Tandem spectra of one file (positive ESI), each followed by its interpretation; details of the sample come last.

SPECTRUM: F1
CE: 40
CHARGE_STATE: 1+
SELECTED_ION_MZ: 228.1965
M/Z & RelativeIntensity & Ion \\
67.0546 & 401 & C5H7+ (C8H19NO2 lost) \\
81.0701 & 654 & C6H9+ (C7H17NO2 lost) \\
83.0858 & 455 & C6H11+ (C7H15NO2 lost) \\
95.0858 & 999 & C7H11+ (C6H15NO2 lost) \\
97.1020 & 348 & C7H13+ (C6H13NO2 lost) \\
109.1016 & 609 & C8H13+ (C5H13NO2 lost) \\
175.1485 & 711 & C13H19+ (2 H2O + NH3 lost) \\
182.1185 & 289 &  \\
193.1597 & 461 & C13H21O+ (H2O + NH3 lost) \\
210.1131 & 313 &  \\
Ion formula C13H26NO2+; adduct and structure open. Estimated probability 1.00. Observed at 755 s.

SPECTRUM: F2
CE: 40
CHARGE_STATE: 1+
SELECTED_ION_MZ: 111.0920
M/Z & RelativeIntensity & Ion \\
55.0546 & 28 & C4H7+ (C2H4N2 lost) \\
69.0702 & 31 & C5H9+ (CH2N2 lost) \\
70.0403 & 33 &  \\
70.0654 & 183 & C4H8N+ (C2H3N lost) \\
82.0528 & 319 &  \\
83.0606 & 465 & C4H7N2+ (C2H4 lost) \\
84.0638 & 44 &  \\
88.0047 & 23 &  \\
94.0487 & 39 &  \\
111.0920 & 999 & C6H11N2+ precursor \\
Ion formula C6H11N2+; adduct and structure open. Estimated probability 1.00. Observed at 748 s.

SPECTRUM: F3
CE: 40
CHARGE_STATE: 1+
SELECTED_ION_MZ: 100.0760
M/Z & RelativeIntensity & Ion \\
55.0547 & 79 & C4H7+ (CH3NO lost) \\
58.0656 & 36 & C3H8N+ (C2H2O lost) \\
72.0447 & 116 & C3H6NO+ (C2H4 lost) \\
74.0118 & 39 &  \\
79.9230 & 39 &  \\
85.0306 & 35 &  \\
100.0760 & 999 & C5H10NO+ precursor \\
Ion formula C5H10NO+; adduct and structure open. Estimated probability 1.00. Observed at 741 s.
Ranked candidates: Butyl isocyanate, CCCCN=C=O as [M+H]+, p=0.05 | N-(3-hydroxypropyl)acetamide, CC(=O)NCCCO as [M+H-H2O]+, p=0.04 | cyclobutanecarboxamide, NC(=O)C1CCC1 as [M+H]+, p=0.03 | not listed, p=0.88

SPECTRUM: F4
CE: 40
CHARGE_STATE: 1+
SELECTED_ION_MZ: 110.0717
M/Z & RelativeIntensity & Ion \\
56.0499 & 66 & C3H6N+ (C2H2N2 lost) \\
81.0451 & 53 & C4H5N2+ (CH3N lost) \\
82.0528 & 35 &  \\
83.0607 & 464 & C4H7N2+ (HCN lost) \\
93.0451 & 334 & C5H5N2+ (NH3 lost) \\
110.0717 & 999 & C5H8N3+ precursor \\
Ion formula C5H8N3+; adduct and structure open. Possibly formed in the source. Estimated probability 1.00. Observed at 741 s.

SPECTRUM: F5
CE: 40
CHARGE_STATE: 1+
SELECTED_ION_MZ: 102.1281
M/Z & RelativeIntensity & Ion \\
58.0655 & 53 & C3H8N+ (C3H8 lost) \\
59.0605 & 42 &  \\
60.0448 & 54 &  \\
60.0811 & 80 & C3H10N+ (C3H6 lost) \\
74.0601 & 78 &  \\
74.0965 & 103 & C4H12N+ (C2H4 lost) \\
77.9693 & 39 &  \\
102.1280 & 999 & C6H16N+ precursor \\
Ion formula C6H16N+; adduct and structure open. Estimated probability 1.00. Observed at 754 s.

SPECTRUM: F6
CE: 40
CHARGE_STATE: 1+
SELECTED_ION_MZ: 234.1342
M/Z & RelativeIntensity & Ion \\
83.0492 & 85 & C5H7O+ (C5H13NO4 lost) \\
89.0599 & 63 & C4H9O2+ (C6H11NO3 lost) \\
101.0600 & 69 & C5H9O2+ (C5H11NO3 lost) \\
111.0446 & 302 & C6H7O2+ (C4H13NO3 lost) \\
144.9935 & 130 &  \\
155.0706 & 322 & C8H11O3+ (C2H9NO2 lost) \\
173.0812 & 392 & C8H13O4+ (C2H7NO lost) \\
178.1234 & 113 &  \\
199.0973 & 73 & C10H15O4+ (H2O + NH3 lost) \\
217.1078 & 999 & C10H17O5+ (NH3 lost) \\
Ion formula C10H20NO5+; adduct and structure open. Estimated probability 1.00. Observed at 755 s.

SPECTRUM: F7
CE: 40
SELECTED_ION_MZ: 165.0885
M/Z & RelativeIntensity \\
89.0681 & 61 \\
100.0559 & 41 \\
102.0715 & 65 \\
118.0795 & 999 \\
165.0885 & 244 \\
No annotation. Observed at 746 s.

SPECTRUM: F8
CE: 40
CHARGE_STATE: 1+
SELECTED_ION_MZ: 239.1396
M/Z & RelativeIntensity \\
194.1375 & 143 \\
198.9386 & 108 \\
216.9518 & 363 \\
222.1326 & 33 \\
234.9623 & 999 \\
No annotation. Observed at 745 s.

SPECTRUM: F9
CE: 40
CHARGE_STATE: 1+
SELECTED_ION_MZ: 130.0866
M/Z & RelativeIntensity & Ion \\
50.0595 & 55 &  \\
57.0701 & 180 & C4H9+ (C2H3NO2 lost) \\
74.0966 & 141 & C4H12N+ (C2O2 lost) \\
84.0447 & 457 & C4H6NO+ (C2H6O lost) \\
84.0810 & 999 & C5H10N+ (CH2O2 lost) \\
130.0867 & 372 & C6H12NO2+ precursor \\
Ion formula C6H12NO2+; adduct and structure open. Possibly formed in the source. Estimated probability 1.00. Observed at 746 s.

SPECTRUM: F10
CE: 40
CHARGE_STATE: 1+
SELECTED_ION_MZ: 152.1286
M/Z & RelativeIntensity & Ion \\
59.0495 & 114 & C3H7O+ (C3H11NO2 lost) \\
73.0650 & 999 & C4H9O+ (C2H9NO2 lost) \\
89.0600 & 320 & C4H9O2+ (C2H9NO lost) \\
107.0487 & 41 &  \\
117.0910 & 61 & C6H13O2+ (H2O + NH3 lost) \\
124.0871 & 80 &  \\
135.1019 & 303 & C6H15O3+ (NH3 lost) \\
Likely formula C6H14O3 ([M+NH4]+, ion C6H18NO3+). Estimated probability 0.97. Observed at 740 s.
Ranked candidates for C6H14O3 [M+NH4]+: 2-(2-Ethoxyethoxy)ethanol, CCOCCOCCO, p=0.60 | not listed, p=0.40

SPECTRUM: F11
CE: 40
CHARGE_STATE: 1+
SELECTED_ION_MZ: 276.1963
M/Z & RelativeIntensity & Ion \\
57.0703 & 169 & C4H9+ \\
161.0966 & 104 & C11H13O+ (C6H13NO lost) \\
177.1277 & 90 & C12H17O+ (C5H9NO lost) \\
178.1234 & 71 & C11H16NO+ (C6H10O lost) \\
233.1918 & 136 &  \\
234.1860 & 999 & C15H24NO+ (C2H2O lost) \\
252.8978 & 219 &  \\
258.8871 & 59 &  \\
270.9080 & 229 &  \\
276.1967 & 351 & C17H26NO2+ precursor \\
Ion formula C17H26NO2+; adduct and structure open. Estimated probability 0.93. Observed at 739 s.
Ranked candidates for C17H25NO2 [M+H]+: CC(C)(C)c1cc(C2CC(=O)N2)cc(C(C)(C)C)c1O (in silico), p=0.10 | 3-(3,5-ditert-butyl-2-hydroxyphenyl)prop-2-enamide, CC(C)(C)c1cc(C=CC(N)=O)c(O)c(C(C)(C)C)c1, p=0.03 | not listed, p=0.87

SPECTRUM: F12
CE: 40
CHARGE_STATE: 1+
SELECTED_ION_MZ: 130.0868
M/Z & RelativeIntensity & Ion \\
57.0701 & 313 & C4H9+ (C2H3NO2 lost) \\
74.0965 & 324 & C4H12N+ (C2O2 lost) \\
84.0444 & 999 & C4H6NO+ (C2H6O lost) \\
84.0809 & 454 & C5H10N+ (CH2O2 lost) \\
102.8546 & 117 &  \\
116.0061 & 145 &  \\
130.0869 & 238 & C6H12NO2+ precursor \\
Ion formula C6H12NO2+; adduct and structure open. Possibly formed in the source. Estimated probability 1.00. Observed at 757 s.

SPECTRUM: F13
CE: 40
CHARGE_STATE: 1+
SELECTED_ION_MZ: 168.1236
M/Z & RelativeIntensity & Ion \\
71.0858 & 151 & C5H11+ (CH7NO4 lost) \\
89.0600 & 999 & C4H9O2+ (C2H9NO2 lost) \\
95.0608 & 72 &  \\
98.0605 & 353 &  \\
107.0700 & 60 & C4H11O3+ (C2H7NO lost) \\
107.8578 & 52 &  \\
123.0115 & 353 &  \\
133.0856 & 58 & C6H13O3+ (H2O + NH3 lost) \\
150.0552 & 122 &  \\
151.0971 & 445 & C6H15O4+ (NH3 lost) \\
Ion formula C6H18NO4+; adduct and structure open. Class: Organooxygen compounds. Estimated probability 1.00. Observed at 758 s.

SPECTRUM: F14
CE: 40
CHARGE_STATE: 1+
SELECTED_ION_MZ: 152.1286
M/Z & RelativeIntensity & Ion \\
59.0495 & 123 & C3H7O+ (C3H11NO2 lost) \\
73.0650 & 999 & C4H9O+ (C2H9NO2 lost) \\
79.0546 & 39 &  \\
89.0601 & 407 & C4H9O2+ (C2H9NO lost) \\
90.0632 & 52 &  \\
107.0490 & 37 &  \\
117.0914 & 60 & C6H13O2+ (H2O + NH3 lost) \\
124.0868 & 83 &  \\
135.0448 & 43 &  \\
135.1020 & 316 & C6H15O3+ (NH3 lost) \\
Likely formula C6H14O3 ([M+NH4]+, ion C6H18NO3+). Estimated probability 0.97. Observed at 750 s.
Ranked candidates for C6H14O3 [M+NH4]+: 2-(2-Ethoxyethoxy)ethanol, CCOCCOCCO, p=0.60 | not listed, p=0.40

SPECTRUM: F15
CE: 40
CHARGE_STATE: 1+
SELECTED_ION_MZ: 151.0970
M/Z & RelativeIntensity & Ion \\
63.9683 & 50 &  \\
81.0704 & 95 &  \\
89.0600 & 999 & C4H9O2+ (C2H6O2 lost) \\
93.0703 & 102 &  \\
95.0859 & 98 &  \\
107.0855 & 81 &  \\
109.0652 & 51 &  \\
109.1016 & 64 &  \\
123.0335 & 50 &  \\
133.1017 & 61 &  \\
Likely formula C6H14O4 ([M+H]+, ion C6H15O4+). Estimated probability 0.99. Observed at 743 s.
Ranked candidates for C6H14O4 [M+H]+: Triethylene glycol, OCCOCCOCCO, p=0.51 | not listed, p=0.49

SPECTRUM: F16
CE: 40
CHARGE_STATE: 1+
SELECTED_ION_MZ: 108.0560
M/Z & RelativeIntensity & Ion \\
80.0497 & 37 &  \\
81.0450 & 999 & C4H5N2+ (HCN lost) \\
108.0560 & 527 & C5H6N3+ precursor \\
Likely formula C5H5N3 ([M+H]+, ion C5H6N3+). Estimated probability 0.99. Observed at 756 s.

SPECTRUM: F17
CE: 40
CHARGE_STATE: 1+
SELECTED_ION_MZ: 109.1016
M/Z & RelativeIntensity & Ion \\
67.0546 & 891 & C5H7+ (C3H6 lost) \\
68.0499 & 114 &  \\
79.0545 & 66 & C6H7+ (C2H6 lost) \\
81.0450 & 135 &  \\
81.0702 & 272 & C6H9+ (C2H4 lost) \\
82.0479 & 133 &  \\
83.0607 & 240 &  \\
93.0452 & 175 &  \\
103.1140 & 66 &  \\
109.1015 & 999 & C8H13+ precursor \\
Ion formula C8H13+; adduct and structure open. Estimated probability 1.00. Observed at 752 s.

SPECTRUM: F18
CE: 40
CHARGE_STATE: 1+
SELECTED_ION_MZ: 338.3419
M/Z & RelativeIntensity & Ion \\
55.0546 & 134 & C4H7+ \\
57.0703 & 177 & C4H9+ \\
69.0702 & 392 & C5H9+ \\
81.0703 & 157 & C6H9+ \\
83.0858 & 339 & C6H11+ \\
97.1015 & 196 & C7H13+ \\
303.3067 & 195 &  \\
304.2074 & 159 &  \\
321.3168 & 197 & C22H41O+ (NH3 lost) \\
338.3415 & 999 & C22H44NO+ precursor \\
Ion formula C22H44NO+; adduct and structure open. Estimated probability 1.00. Observed at 745 s.

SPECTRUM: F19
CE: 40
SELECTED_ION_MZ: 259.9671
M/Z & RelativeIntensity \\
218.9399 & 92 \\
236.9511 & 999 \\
No annotation. Observed at 754 s.

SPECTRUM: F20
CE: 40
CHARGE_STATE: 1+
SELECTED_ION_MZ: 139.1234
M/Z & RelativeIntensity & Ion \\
70.0654 & 26 & C4H8N+ (C4H7N lost) \\
78.9612 & 13 &  \\
98.0969 & 72 & C6H12N+ (C2H3N lost) \\
111.0553 & 16 &  \\
111.0920 & 162 & C6H11N2+ (C2H4 lost) \\
121.0402 & 19 &  \\
139.1234 & 999 & C8H15N2+ precursor \\
Ion formula C8H15N2+; adduct and structure open. Estimated probability 1.00. Observed at 742 s.

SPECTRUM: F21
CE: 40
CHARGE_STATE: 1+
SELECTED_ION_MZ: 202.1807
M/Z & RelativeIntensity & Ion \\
62.0603 & 155 & C2H8NO+ (C9H16O lost) \\
81.0699 & 50 & C6H9+ (C5H15NO2 lost) \\
83.0858 & 39 & C6H11+ (C5H13NO2 lost) \\
85.0648 & 50 & C5H9O+ (C6H15NO lost) \\
102.0917 & 557 & C5H12NO+ (C6H12O lost) \\
123.1169 & 58 & C9H15+ (C2H9NO2 lost) \\
158.9609 & 61 &  \\
160.9657 & 56 &  \\
184.0972 & 52 &  \\
202.1806 & 999 & C11H24NO2+ precursor \\
Likely formula C11H23NO2 ([M+H]+, ion C11H24NO2+). Estimated probability 0.93. Observed at 748 s.
Ranked candidates for C11H23NO2 [M+H]+: 4-Hydroxy-1-(2-hydroxyethyl)-2,2,6,6-tetramethylpiperidine, CC1(C)CC(O)CC(C)(C)N1CCO, p=0.37 | 1-(2-hydroxyethyl)-2,2,5,6-tetramethylpiperidin-4-ol, CC1C(O)CC(C)(C)N(CCO)C1C, p=0.04 | 1-(2-hydroxyethyl)-2,2,5,5-tetramethylpiperidin-4-ol, CC1(C)CN(CCO)C(C)(C)CC1O, p=0.04 | not listed, p=0.55

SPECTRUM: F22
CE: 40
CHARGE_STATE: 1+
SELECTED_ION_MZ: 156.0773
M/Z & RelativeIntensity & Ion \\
83.0607 & 65 & C4H7N2+ (*Cc1cnc[nH]1) \\
93.0451 & 50 & C5H5N2+ (CH5NO2 lost) \\
95.0607 & 71 & C5H7N2+ (CH3NO2 lost) \\
110.0716 & 999 & C5H8N3+ histidine immonium \\
156.0772 & 183 & C6H10N3O2+ precursor \\
C6H9N3O2, seen as [M+H]+. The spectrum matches histidine, NC(Cc1cnc[nH]1)C(=O)O (MSI level 2). A positional isomer or stereoisomer could give the same spectrum. Observed at 743 s.

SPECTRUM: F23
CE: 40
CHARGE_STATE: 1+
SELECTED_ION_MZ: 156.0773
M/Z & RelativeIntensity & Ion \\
83.0606 & 59 & C4H7N2+ (*Cc1cnc[nH]1) \\
93.0450 & 49 & C5H5N2+ (CH5NO2 lost) \\
95.0607 & 60 & C5H7N2+ (CH3NO2 lost) \\
110.0716 & 999 & C5H8N3+ histidine immonium \\
156.0772 & 188 & C6H10N3O2+ precursor \\
C6H9N3O2, seen as [M+H]+. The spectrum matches histidine, NC(Cc1cnc[nH]1)C(=O)O (MSI level 2). Regioisomers cannot be ruled out by MS2. Observed at 753 s.

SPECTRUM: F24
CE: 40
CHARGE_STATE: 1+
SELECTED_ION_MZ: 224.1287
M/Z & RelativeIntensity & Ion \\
58.0655 & 74 & C3H8N+ (C9H10O3 lost) \\
60.0811 & 41 & C3H10N+ (C9H8O3 lost) \\
79.0544 & 155 & C6H7+ (C6H11NO3 lost) \\
91.0545 & 112 & C7H7+ (C5H11NO3 lost) \\
93.0702 & 490 & C7H9+ (C5H9NO3 lost) \\
119.0495 & 42 & C8H7O+ (C4H11NO2 lost) \\
121.0652 & 187 & C8H9O+ (C4H9NO2 lost) \\
150.0270 & 28 &  \\
165.0551 & 324 & C9H9O3+ (C3H9N lost) \\
224.1287 & 999 & C12H18NO3+ precursor \\
Ion formula C12H18NO3+; adduct and structure open. Estimated probability 1.00. Observed at 749 s.
Ranked candidates for C12H18NO3 [M]+: tyrosine betaine, C[N+](C)(C)C(Cc1ccc(O)cc1)C(=O)O, p=0.10 | C[N+](C)(C)CC(OC(=O)O)c1ccccc1 (in silico), p=0.05 | not listed, p=0.85

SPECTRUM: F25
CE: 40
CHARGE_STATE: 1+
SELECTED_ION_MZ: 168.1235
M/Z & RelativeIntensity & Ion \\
58.0655 & 77 &  \\
70.9487 & 58 &  \\
71.0857 & 153 & C5H11+ (CH7NO4 lost) \\
89.0599 & 999 & C4H9O2+ (C2H9NO2 lost) \\
95.0607 & 76 &  \\
98.0605 & 335 &  \\
123.0117 & 302 &  \\
133.0861 & 71 & C6H13O3+ (H2O + NH3 lost) \\
150.0556 & 114 &  \\
151.0971 & 494 & C6H15O4+ (NH3 lost) \\
Ion formula C6H18NO4+; adduct and structure open. Estimated probability 1.00. Observed at 747 s.

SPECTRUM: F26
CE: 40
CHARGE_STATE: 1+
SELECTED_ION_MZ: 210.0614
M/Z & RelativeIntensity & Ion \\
88.0760 & 999 &  \\
106.0867 & 641 &  \\
123.0111 & 911 &  \\
129.0186 & 648 & C5H5O4+ (CH7NO3 lost) \\
139.0029 & 221 &  \\
147.0291 & 374 & C5H7O5+ (CH5NO2 lost) \\
157.0134 & 276 & C6H5O5+ (2 H2O + NH3 lost) \\
166.0229 & 174 &  \\
182.1181 & 568 &  \\
192.1218 & 255 &  \\
Ion formula C6H12NO7+; adduct and structure open. Estimated probability 1.00. Observed at 744 s.

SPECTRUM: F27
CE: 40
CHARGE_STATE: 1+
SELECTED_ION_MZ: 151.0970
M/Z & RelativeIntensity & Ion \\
73.0650 & 49 & C4H9O+ (C2H6O3 lost) \\
89.0600 & 999 & C4H9O2+ (C2H6O2 lost) \\
93.0701 & 117 &  \\
95.0492 & 46 &  \\
95.0858 & 78 &  \\
107.0857 & 73 &  \\
109.0651 & 78 &  \\
109.1008 & 49 &  \\
123.0924 & 60 &  \\
133.1014 & 57 &  \\
Likely formula C6H14O4 ([M+H]+, ion C6H15O4+). Class: Organooxygen compounds. Estimated probability 0.99. Observed at 754 s.
Ranked candidates for C6H14O4 [M+H]+: Triethylene glycol, OCCOCCOCCO, p=0.51 | not listed, p=0.49

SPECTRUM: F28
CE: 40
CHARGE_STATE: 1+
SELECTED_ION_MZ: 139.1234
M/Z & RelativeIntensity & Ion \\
70.0655 & 23 & C4H8N+ (C4H7N lost) \\
98.0967 & 68 & C6H12N+ (C2H3N lost) \\
111.0921 & 136 & C6H11N2+ (C2H4 lost) \\
139.1235 & 999 & C8H15N2+ precursor \\
Ion formula C8H15N2+; adduct and structure open. Estimated probability 1.00. Observed at 752 s.

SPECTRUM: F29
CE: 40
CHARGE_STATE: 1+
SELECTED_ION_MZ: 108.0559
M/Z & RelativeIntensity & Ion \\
81.0450 & 999 & C4H5N2+ (HCN lost) \\
108.0560 & 617 & C5H6N3+ precursor \\
Likely formula C5H5N3 ([M+H]+, ion C5H6N3+). Estimated probability 0.99. Observed at 745 s.

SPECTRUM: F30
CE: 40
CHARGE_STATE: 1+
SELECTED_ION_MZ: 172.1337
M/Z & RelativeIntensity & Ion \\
55.0547 & 69 & C4H7+ (C5H11NO2 lost) \\
67.0545 & 653 & C5H7+ (C4H11NO2 lost) \\
81.0702 & 98 & C6H9+ (C3H9NO2 lost) \\
83.0857 & 101 & C6H11+ (C3H7NO2 lost) \\
95.0859 & 88 & C7H11+ (C2H7NO2 lost) \\
109.1015 & 999 & C8H13+ (CH5NO2 lost) \\
119.0860 & 77 & C9H11+ (2 H2O + NH3 lost) \\
126.1113 & 229 &  \\
137.0967 & 63 & C9H13O+ (H2O + NH3 lost) \\
155.1068 & 203 & C9H15O2+ (NH3 lost) \\
Ion formula C9H18NO2+; adduct and structure open. Estimated probability 1.00. Observed at 749 s.

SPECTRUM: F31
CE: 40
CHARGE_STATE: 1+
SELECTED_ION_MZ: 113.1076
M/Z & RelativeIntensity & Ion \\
70.0655 & 682 & C4H8N+ (C2H5N lost) \\
79.0544 & 195 &  \\
82.9205 & 93 &  \\
89.9418 & 104 &  \\
96.0811 & 999 & C6H10N+ (NH3 lost) \\
113.1078 & 537 & C6H13N2+ precursor \\
Likely formula C6H12N2 ([M+H]+, ion C6H13N2+). Estimated probability 0.86. Observed at 750 s.

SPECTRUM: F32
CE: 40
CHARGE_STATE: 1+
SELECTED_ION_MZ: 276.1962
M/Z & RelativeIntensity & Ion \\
57.0703 & 156 & C4H9+ \\
161.0965 & 68 & C11H13O+ (C6H13NO lost) \\
177.1280 & 84 & C12H17O+ (C5H9NO lost) \\
178.1233 & 67 & C11H16NO+ (C6H10O lost) \\
217.1596 & 102 & C15H21O+ (C2H5NO lost) \\
233.1902 & 149 & C16H25O+ (HNCO lost) \\
234.1859 & 999 & C15H24NO+ (C2H2O lost) \\
252.8980 & 202 &  \\
270.9083 & 242 &  \\
276.1964 & 355 & C17H26NO2+ precursor \\
Ion formula C17H26NO2+; adduct and structure open. Estimated probability 0.93. Observed at 750 s.
Ranked candidates for C17H25NO2 [M+H]+: CC(C)(C)c1cc(C2CC(=O)N2)cc(C(C)(C)C)c1O (in silico), p=0.10 | 3-(3,5-ditert-butyl-2-hydroxyphenyl)prop-2-enamide, CC(C)(C)c1cc(C=CC(N)=O)c(O)c(C(C)(C)C)c1, p=0.03 | not listed, p=0.87

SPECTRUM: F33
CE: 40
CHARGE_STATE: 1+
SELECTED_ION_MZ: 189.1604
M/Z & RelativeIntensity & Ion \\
60.0812 & 270 & C3H10N+ (C6H11NO2 lost) \\
84.0811 & 999 & C5H10N+ (C4H11NO2 lost) \\
98.0603 & 33 &  \\
116.0708 & 87 & C5H10NO2+ (C4H11N lost) \\
130.0867 & 636 & C6H12NO2+ (C3H9N lost) \\
144.1387 & 33 &  \\
149.0240 & 59 &  \\
189.1602 & 539 & C9H21N2O2+ precursor \\
Ion formula C9H21N2O2+; adduct and structure open. Estimated probability 1.00. Observed at 757 s.

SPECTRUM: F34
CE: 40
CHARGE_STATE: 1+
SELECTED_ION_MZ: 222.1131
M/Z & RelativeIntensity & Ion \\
58.0655 & 258 & C3H8N+ (C9H8O3 lost) \\
91.0546 & 275 & C7H7+ (C5H9NO3 lost) \\
107.0494 & 153 & C7H7O+ (C5H9NO2 lost) \\
118.0419 & 97 & C8H6O+• \\
119.0496 & 378 & C8H7O+ (C4H9NO2 lost) \\
135.0446 & 238 & C8H7O2+ (C4H9NO lost) \\
149.0237 & 202 & C8H5O3+ (C4H11N lost) \\
163.0396 & 304 & C9H7O3+ (C3H9N lost) \\
178.1232 & 277 & C11H16NO+ (CO2 lost) \\
222.1131 & 999 & C12H16NO3+ precursor \\
Ion formula C12H16NO3+; adduct and structure open. Estimated probability 1.00. Observed at 741 s.
Ranked candidates for C12H16NO3 [M]+: C[N+](C)(C)CC(=O)c1ccc(C(=O)O)cc1 (in silico), p=0.09 | C[N+](C)(C)C(C(=O)O)C(=O)c1ccccc1 (in silico), p=0.07 | not listed, p=0.84

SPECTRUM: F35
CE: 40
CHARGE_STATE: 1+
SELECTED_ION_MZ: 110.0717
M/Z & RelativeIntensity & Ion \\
56.0499 & 41 & C3H6N+ (C2H2N2 lost) \\
81.0452 & 28 & C4H5N2+ (CH3N lost) \\
82.0237 & 14 &  \\
83.0606 & 447 & C4H7N2+ (HCN lost) \\
93.0450 & 329 & C5H5N2+ (NH3 lost) \\
110.0716 & 999 & C5H8N3+ precursor \\
Ion formula C5H8N3+; adduct and structure open. Possibly formed in the source. Estimated probability 1.00. Observed at 751 s.

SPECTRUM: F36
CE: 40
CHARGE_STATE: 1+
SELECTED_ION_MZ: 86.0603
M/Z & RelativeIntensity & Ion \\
55.0180 & 24 & C3H3O+ (CH5N lost) \\
58.0657 & 33 & C3H8N+ (CO lost) \\
65.9421 & 21 &  \\
69.0339 & 52 & C4H5O+ (NH3 lost) \\
82.1017 & 23 &  \\
86.0604 & 999 & C4H8NO+ precursor \\
Ion formula C4H8NO+; adduct and structure open. Possibly formed in the source. Estimated probability 1.00. Observed at 753 s.

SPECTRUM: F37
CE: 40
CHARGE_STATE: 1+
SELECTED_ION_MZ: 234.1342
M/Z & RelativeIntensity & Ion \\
55.0548 & 56 & C4H7+ (C6H13NO5 lost) \\
83.0494 & 88 & C5H7O+ (C5H13NO4 lost) \\
89.0604 & 45 & C4H9O2+ (C6H11NO3 lost) \\
101.0600 & 77 & C5H9O2+ (C5H11NO3 lost) \\
111.0443 & 282 & C6H7O2+ (C4H13NO3 lost) \\
144.9937 & 144 &  \\
155.0705 & 314 & C8H11O3+ (C2H9NO2 lost) \\
173.0816 & 393 & C8H13O4+ (C2H7NO lost) \\
178.1236 & 80 &  \\
217.1075 & 999 & C10H17O5+ (NH3 lost) \\
Ion formula C10H20NO5+; adduct and structure open. Estimated probability 1.00. Observed at 744 s.

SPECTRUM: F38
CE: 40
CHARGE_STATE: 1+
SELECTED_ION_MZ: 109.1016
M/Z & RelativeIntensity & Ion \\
55.0546 & 82 & C4H7+ (C4H6 lost) \\
67.0545 & 836 & C5H7+ (C3H6 lost) \\
68.0499 & 158 &  \\
79.0542 & 107 & C6H7+ (C2H6 lost) \\
81.0704 & 331 & C6H9+ (C2H4 lost) \\
82.0482 & 182 &  \\
83.0606 & 156 &  \\
93.0450 & 146 &  \\
109.1015 & 999 & C8H13+ precursor \\
Ion formula C8H13+; adduct and structure open. Estimated probability 1.00. Observed at 742 s.

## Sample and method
Mass spectrometer: Thermo Q Exactive HF-X Orbitrap
Preparation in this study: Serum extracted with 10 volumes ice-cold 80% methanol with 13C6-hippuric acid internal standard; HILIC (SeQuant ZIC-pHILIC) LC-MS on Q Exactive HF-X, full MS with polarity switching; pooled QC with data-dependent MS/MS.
Method: positive ion data-dependent MS/MS
Run type: pooled QC
This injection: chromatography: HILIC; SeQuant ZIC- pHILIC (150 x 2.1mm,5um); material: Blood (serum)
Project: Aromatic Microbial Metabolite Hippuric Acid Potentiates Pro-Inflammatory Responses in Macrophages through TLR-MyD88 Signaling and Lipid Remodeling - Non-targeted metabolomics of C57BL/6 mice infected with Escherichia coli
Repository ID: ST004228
